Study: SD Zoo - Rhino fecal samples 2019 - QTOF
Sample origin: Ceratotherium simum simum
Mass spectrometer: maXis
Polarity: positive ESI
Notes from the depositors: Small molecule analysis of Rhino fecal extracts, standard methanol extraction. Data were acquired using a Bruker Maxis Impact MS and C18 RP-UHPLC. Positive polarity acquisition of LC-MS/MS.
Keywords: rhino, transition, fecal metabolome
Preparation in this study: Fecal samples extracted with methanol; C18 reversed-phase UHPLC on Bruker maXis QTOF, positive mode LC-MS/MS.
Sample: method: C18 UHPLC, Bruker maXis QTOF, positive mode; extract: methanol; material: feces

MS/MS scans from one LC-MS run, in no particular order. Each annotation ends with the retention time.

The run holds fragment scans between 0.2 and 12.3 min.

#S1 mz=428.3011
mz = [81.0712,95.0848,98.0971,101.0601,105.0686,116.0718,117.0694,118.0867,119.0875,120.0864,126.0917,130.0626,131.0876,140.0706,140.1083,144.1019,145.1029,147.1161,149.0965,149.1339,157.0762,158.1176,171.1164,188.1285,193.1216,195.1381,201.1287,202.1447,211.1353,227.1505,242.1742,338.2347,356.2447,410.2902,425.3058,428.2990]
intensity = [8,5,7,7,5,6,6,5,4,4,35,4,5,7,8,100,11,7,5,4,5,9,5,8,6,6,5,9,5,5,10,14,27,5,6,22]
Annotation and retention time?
Ion formula probably C23H42NO6+. RT 4.35 min.
Peak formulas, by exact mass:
- 98.0971: C6H12N+
- 101.0601: C5H9O2+
- 116.0718: C5H10NO2+
- 117.0694: C9H9+
- 118.0867: C5H12NO2+
- 126.0917: C7H12NO+
- 140.0706: C7H10NO2+
- 140.1083: C8H14NO+
- 144.1019: C7H14NO2+
- 149.0965: C10H13O+
- 149.1339: C11H17+
- 158.1176: C8H16NO2+
- 188.1285: C9H18NO3+
- 195.1381: C12H19O2+
- 201.1287: C14H17O+
- 202.1447: C10H20NO3+
- 338.2347: C19H32NO4+ (C4H10O2 lost)
- 356.2447: C19H34NO5+ (C4H8O lost)
- 410.2902: C23H40NO5+ (H2O lost)
- 428.2990: C23H42NO6+ (precursor)

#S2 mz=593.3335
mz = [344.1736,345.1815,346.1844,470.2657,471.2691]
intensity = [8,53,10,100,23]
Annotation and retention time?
Likely formula C33H44N4O6 ([M+H]+, ion C33H45N4O6+). RT 4.20 min.
Structure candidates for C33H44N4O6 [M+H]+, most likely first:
- Urobilinogen, CCC1=C(C)C(Cc2[nH]c(Cc3[nH]c(CC4NC(=O)C(C)=C4CC)c(C)c3CCC(=O)O)c(CCC(=O)O)c2C)NC1=O: 0.49
- CCC1=C(C)C(Cc2[nH]c(Cc3[nH]c(CC4NC(=O)C(CC)=C4C)c(C)c3CCC(=O)O)c(CCC(=O)O)c2C)NC1=O: 0.03
- CCC=C(C)C(Cc1[nH]c(C=C2N=C(CC3NC(=O)C(C)=C3CC)C(C)=C2CCC(=O)O)c(CCC(=O)O)c1C)NC=O: 0.03
- not listed: 0.45
Peak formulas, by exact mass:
- 345.1815: C19H25N2O4+
- 470.2657: C26H36N3O5+ (C7H9NO lost)

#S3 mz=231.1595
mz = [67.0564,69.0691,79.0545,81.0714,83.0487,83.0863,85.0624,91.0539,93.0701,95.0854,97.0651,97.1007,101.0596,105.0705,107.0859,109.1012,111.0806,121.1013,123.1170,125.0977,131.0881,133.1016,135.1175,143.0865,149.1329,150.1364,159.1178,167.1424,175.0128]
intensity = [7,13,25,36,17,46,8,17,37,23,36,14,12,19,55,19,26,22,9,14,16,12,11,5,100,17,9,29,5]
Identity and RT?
Likely formula C12H22O4 ([M+H]+, ion C12H23O4+). RT 4.78 min.
Peak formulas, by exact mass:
- 79.0545: C6H7+ (C6H16O4 lost)
- 83.0487: C5H7O+ (C7H16O3 lost)
- 83.0863: C6H11+ (C6H12O4 lost)
- 91.0539: C7H7+ (C5H16O4 lost)
- 93.0701: C7H9+ (C5H14O4 lost)
- 95.0854: C7H11+ (C5H12O4 lost)
- 97.0651: C6H9O+ (C6H14O3 lost)
- 97.1007: C7H13+ (C5H10O4 lost)
- 101.0596: C5H9O2+ (C7H14O2 lost)
- 105.0705: C8H9+ (C4H14O4 lost)
- 107.0859: C8H11+ (C4H12O4 lost)
- 109.1012: C8H13+ (C4H10O4 lost)
- 111.0806: C7H11O+ (C5H12O3 lost)
- 121.1013: C9H13+ (C3H10O4 lost)
- 123.1170: C9H15+ (C3H8O4 lost)
- 133.1016: C10H13+ (C2H10O4 lost)
- 135.1175: C10H15+ (C2H8O4 lost)
- 143.0865: C11H11+ (CH12O4 lost)
- 149.1329: C11H17+ (CH6O4 lost)
- 159.1178: C12H15+ (H8O4 lost)

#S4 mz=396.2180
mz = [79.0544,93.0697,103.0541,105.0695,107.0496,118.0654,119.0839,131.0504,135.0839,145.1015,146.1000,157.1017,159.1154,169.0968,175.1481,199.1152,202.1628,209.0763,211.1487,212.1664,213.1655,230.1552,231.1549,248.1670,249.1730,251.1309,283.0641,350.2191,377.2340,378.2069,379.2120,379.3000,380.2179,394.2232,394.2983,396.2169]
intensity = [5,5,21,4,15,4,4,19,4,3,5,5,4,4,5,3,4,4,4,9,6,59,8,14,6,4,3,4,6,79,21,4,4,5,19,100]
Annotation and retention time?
Ion formula probably C24H30NO4+. RT 4.47 min.
Peak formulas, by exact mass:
- 79.0544: C6H7+
- 93.0697: C7H9+
- 103.0541: C8H7+
- 105.0695: C8H9+
- 107.0496: C7H7O+
- 118.0654: C8H8N+
- 131.0504: C9H7O+
- 145.1015: C11H13+
- 157.1017: C12H13+
- 175.1481: C13H19+
- 211.1487: C16H19+ (C8H11NO4 lost)
- 213.1655: C16H21+ (C8H9NO4 lost)
- 230.1552: C15H20NO+ (C9H10O3 lost)
- 378.2069: C24H28NO3+ (H2O lost)
- 396.2169: C24H30NO4+ (precursor)

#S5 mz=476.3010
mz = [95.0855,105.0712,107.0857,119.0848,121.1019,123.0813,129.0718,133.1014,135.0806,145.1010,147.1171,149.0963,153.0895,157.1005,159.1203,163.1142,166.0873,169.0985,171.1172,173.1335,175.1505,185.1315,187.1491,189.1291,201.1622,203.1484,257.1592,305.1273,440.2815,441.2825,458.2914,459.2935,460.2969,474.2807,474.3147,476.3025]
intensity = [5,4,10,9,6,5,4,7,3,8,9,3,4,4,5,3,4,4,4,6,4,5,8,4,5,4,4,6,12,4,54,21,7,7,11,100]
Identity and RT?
The ion is C27H42NO6+. RT 4.79 min.
Structure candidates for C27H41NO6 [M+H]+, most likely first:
- CCC(CO)N=CC12CCC(O)CC1(O)CCC1C2CCC2(C)C(C3=CC(=O)OC3)CCC12O: 0.20
- CC(C)(CO)N=CC12CCC(O)CC1(O)CCC1C2CCC2(C)C(C3=CC(=O)OC3)CCC12O: 0.12
- not listed: 0.68
Peak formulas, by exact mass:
- 95.0855: C7H11+
- 105.0712: C8H9+
- 107.0857: C8H11+
- 121.1019: C9H13+
- 123.0813: C8H11O+
- 133.1014: C10H13+
- 135.0806: C9H11O+
- 145.1010: C11H13+
- 147.1171: C11H15+
- 149.0963: C10H13O+
- 166.0873: C9H12NO2+
- 171.1172: C13H15+
- 173.1335: C13H17+
- 187.1491: C14H19+
- 189.1291: C13H17O+
- 305.1273: C16H19NO5+•
- 440.2815: C27H38NO4+ (2 H2O lost)
- 458.2914: C27H40NO5+ (H2O lost)
- 476.3025: C27H42NO6+ (precursor)

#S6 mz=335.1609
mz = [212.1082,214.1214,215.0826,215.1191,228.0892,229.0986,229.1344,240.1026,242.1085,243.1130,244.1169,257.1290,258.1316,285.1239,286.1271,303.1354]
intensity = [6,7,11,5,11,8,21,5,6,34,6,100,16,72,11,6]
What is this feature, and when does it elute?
Likely formula C17H22N2O5 ([M+H]+, ion C17H23N2O5+). RT 3.94 min.
Peak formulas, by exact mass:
- 212.1082: C14H14NO+ (C3H9NO4 lost)
- 215.0826: C12H11N2O2+ (C5H12O3 lost)
- 215.1191: C13H15N2O+ (C4H8O4 lost)
- 228.0892: C13H12N2O2+•
- 229.0986: C13H13N2O2+ (C4H10O3 lost)
- 229.1344: C14H17N2O+ (C3H6O4 lost)
- 240.1026: C15H14NO2+ (C2H9NO3 lost)
- 243.1130: C14H15N2O2+ (C3H8O3 lost)
- 257.1290: C15H17N2O2+ (C2H6O3 lost)
- 285.1239: C16H17N2O3+ (CH6O2 lost)
- 303.1354: C16H19N2O4+ (CH4O lost)

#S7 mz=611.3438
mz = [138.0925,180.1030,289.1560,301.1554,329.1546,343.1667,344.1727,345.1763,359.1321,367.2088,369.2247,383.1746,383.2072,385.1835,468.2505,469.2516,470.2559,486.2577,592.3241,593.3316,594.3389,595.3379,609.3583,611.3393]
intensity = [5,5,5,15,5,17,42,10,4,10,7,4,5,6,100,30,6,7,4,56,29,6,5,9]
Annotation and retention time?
Likely formula C33H46N4O7 ([M+H]+, ion C33H47N4O7+). RT 4.06 min.
Structure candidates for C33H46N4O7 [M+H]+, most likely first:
- CCC1C(C=C2NC(Cc3[nH]c(CC4NC(=O)C(C(C)O)=C4C)c(C)c3CCC(=O)O)=C(CCC(=O)O)C2C)NC(=O)C1C: 0.06
- CC=C1C(O)NC(Cc2[nH]c(C=c3[nH]c(=C(O)C4NC(=O)C(C)C4CC)c(C)c3CCC(=O)O)c(CCC(=O)O)c2C)C1C: 0.06
- not listed: 0.88
Peak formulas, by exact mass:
- 138.0925: C8H12NO+
- 180.1030: C10H14NO2+
- 289.1560: C16H21N2O3+
- 301.1554: C17H21N2O3+
- 329.1546: C23H21O2+
- 343.1667: C19H23N2O4+
- 344.1727: C16H26NO7+
- 383.2072: C20H31O7+
- 468.2505: C26H34N3O5+ (C7H13NO2 lost)
- 611.3393: C33H47N4O7+ (precursor)
